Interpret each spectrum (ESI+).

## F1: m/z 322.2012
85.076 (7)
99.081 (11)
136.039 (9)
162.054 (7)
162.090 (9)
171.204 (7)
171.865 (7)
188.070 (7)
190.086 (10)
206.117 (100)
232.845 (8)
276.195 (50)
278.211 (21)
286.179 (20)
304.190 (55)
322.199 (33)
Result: Ion formula C18H28NO4+; adduct and structure open. Estimated probability 1.00. Retention 47.7 min.
Fragment ions: 322.199 C18H28NO4+ (precursor) | 304.190 C18H26NO3+ (loss of H2O) | 286.179 C18H24NO2+ (loss of 2 H2O) | 278.211 C17H28NO2+ (loss of CO2) | 276.195 C17H26NO2+ (loss of CH2O2) | 206.117 C12H16NO2+ | 190.086 C11H12NO2+ | 162.090 C10H12NO+ | 162.054 C9H8NO2+ | 136.039 C7H6NO2+ | 99.081 C6H11O+

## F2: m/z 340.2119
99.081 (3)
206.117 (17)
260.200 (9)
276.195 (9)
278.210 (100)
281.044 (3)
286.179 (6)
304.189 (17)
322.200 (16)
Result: Ion formula C18H30NO5+; adduct and structure open. Estimated probability 1.00. Retention 47.8 min.
Fragment ions: 322.200 C18H28NO4+ (loss of H2O) | 304.189 C18H26NO3+ (loss of 2 H2O) | 286.179 C18H24NO2+ (loss of 3 H2O) | 278.210 C17H28NO2+ (loss of CH2O3) | 276.195 C17H26NO2+ (loss of CH2O2 + H2O) | 260.200 C17H26NO+ (loss of CH4O4) | 206.117 C12H16NO2+

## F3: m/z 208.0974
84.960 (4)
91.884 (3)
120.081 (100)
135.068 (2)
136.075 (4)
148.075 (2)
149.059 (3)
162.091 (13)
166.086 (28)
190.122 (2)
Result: [M+H]+ of N-acetylphenylalanine (C11H13NO3); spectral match. OC(=O)C(Cc1ccccc1)NC(C)=O. Retention 47.8 min.
Fragment ions: 166.086 C9H12NO2+ (loss of C2H2O) | 162.091 C10H12NO+ (loss of CH2O2) | 149.059 C9H9O2+ from *C(Cc1ccccc1)C(=O)O | 120.081 C8H10N+ phenylalanine immonium

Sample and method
Organism or sample type: Streptomyces coelicolor
MS platform: Diones UltiMate 3000
Preparation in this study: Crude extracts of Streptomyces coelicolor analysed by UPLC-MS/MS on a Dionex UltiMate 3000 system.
Title: Streptomyces data August 2019
Accession: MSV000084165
